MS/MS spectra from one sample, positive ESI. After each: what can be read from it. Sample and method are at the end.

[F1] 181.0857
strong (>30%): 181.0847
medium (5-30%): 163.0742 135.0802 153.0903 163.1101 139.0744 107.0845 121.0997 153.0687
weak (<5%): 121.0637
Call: Likely formula C10H12O3 ([M+H]+, ion C10H13O3+). RT 0.3 min.
Peaks: 107.0845: C8H11+ (loss of C2H2O3); 121.0637: C8H9O+ (loss of C2H4O2); 135.0802: C9H11O+ (loss of CH2O2); 139.0744: C8H11O2+ (loss of C2H2O); 153.0903: C9H13O2+ (loss of CO); 163.0742: C10H11O2+ (loss of H2O); 181.0847: C10H13O3+ (precursor)

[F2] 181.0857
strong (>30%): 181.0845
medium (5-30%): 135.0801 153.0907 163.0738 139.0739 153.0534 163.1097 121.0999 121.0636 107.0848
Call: Likely formula C10H12O3 ([M+H]+, ion C10H13O3+). RT 0.3 min.
Peaks: 107.0848: C8H11+ (loss of C2H2O3); 121.0636: C8H9O+ (loss of C2H4O2); 135.0801: C9H11O+ (loss of CH2O2); 139.0739: C8H11O2+ (loss of C2H2O); 153.0534: C8H9O3+ (loss of C2H4); 153.0907: C9H13O2+ (loss of CO); 163.0738: C10H11O2+ (loss of H2O); 181.0845: C10H13O3+ (precursor)

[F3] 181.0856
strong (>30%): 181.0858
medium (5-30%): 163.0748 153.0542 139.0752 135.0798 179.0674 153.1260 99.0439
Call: Likely formula C10H12O3 ([M+H]+, ion C10H13O3+). RT 0.1 min.
Peaks: 99.0439: C5H7O2+ (loss of C5H6O); 135.0798: C9H11O+ (loss of CH2O2); 139.0752: C8H11O2+ (loss of C2H2O); 153.0542: C8H9O3+ (loss of C2H4); 163.0748: C10H11O2+ (loss of H2O); 181.0858: C10H13O3+ (precursor)
Ranked candidates for C10H12O3 [M+H]+: 10% 1-acetyl-2,4-dimethoxybenzene, COc1ccc(C(C)=O)c(OC)c1; 4% COc1cc(C)c(C(C)=O)c(O)c1; 3% 1-hydroxyadamantane-2,4-dione, O=C1C2CC3CC1C(=O)C(O)(C3)C2; 83% none of these

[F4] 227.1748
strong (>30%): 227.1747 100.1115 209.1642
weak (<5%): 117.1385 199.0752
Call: Composition C12H23N2O2+; not identified further. RT 0.6 min.
Peaks: 100.1115: C6H14N+; 209.1642: C12H21N2O+ (loss of H2O); 227.1747: C12H23N2O2+ (precursor)

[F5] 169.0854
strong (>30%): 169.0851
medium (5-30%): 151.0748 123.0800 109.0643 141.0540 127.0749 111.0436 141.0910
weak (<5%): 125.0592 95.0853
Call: Likely formula C9H12O3 ([M+H]+, ion C9H13O3+). RT 0.6 min.
Peaks: 95.0853: C7H11+ (loss of C2H2O3); 109.0643: C7H9O+ (loss of C2H4O2); 111.0436: C6H7O2+ (loss of C3H6O); 123.0800: C8H11O+ (loss of CH2O2); 125.0592: C7H9O2+ (loss of C2H4O); 127.0749: C7H11O2+ (loss of C2H2O); 141.0540: C7H9O3+ (loss of C2H4); 141.0910: C8H13O2+ (loss of CO); 151.0748: C9H11O2+ (loss of H2O); 169.0851: C9H13O3+ (precursor)
Ranked candidates for C9H12O3 [M+H]+: 13% 3-methyl-2-(3-oxobutyl)-2H-furan-5-one, CC(=O)CCC1OC(=O)C=C1C; 4% 3,5-dimethyl-5-(2-oxopropyl)furan-2-one, CC(=O)CC1(C)C=C(C)C(=O)O1; 3% 8-oxaspiro[4.5]decane-7,9-dione, O=C1CC2(CCCC2)CC(=O)O1; 80% none of these

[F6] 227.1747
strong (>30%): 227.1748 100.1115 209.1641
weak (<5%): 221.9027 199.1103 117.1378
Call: Composition C12H23N2O2+; not identified further. RT 0.6 min.
Peaks: 100.1115: C6H14N+; 209.1641: C12H21N2O+ (loss of H2O); 227.1748: C12H23N2O2+ (precursor)

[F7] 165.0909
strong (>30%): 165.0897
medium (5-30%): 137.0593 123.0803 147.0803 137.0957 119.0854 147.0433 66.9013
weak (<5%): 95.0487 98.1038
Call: Composition C10H13O2+; not identified further. RT 0.5 min.
Peaks: 95.0487: C6H7O+ (loss of C4H6O); 119.0854: C9H11+ (loss of CH2O2); 123.0803: C8H11O+ (loss of C2H2O); 137.0593: C8H9O2+ (loss of C2H4); 137.0957: C9H13O+ (loss of CO); 147.0803: C10H11O+ (loss of H2O); 165.0897: C10H13O2+ (precursor)

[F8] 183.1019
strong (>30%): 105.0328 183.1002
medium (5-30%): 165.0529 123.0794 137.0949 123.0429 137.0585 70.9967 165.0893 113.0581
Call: Likely formula C10H14O3 ([M+H]+, ion C10H15O3+). RT 0.3 min.
Peaks: 105.0328: C7H5O+ (loss of C3H10O2); 113.0581: C6H9O2+ (loss of C4H6O); 123.0429: C7H7O2+ (loss of C3H8O); 123.0794: C8H11O+ (loss of C2H4O2); 137.0585: C8H9O2+ (loss of C2H6O); 137.0949: C9H13O+ (loss of CH2O2); 165.0893: C10H13O2+ (loss of H2O); 183.1002: C10H15O3+ (precursor)

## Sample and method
Mass spectrometer: LTQ Orbitrap Elite
Run type: pooled QC
Data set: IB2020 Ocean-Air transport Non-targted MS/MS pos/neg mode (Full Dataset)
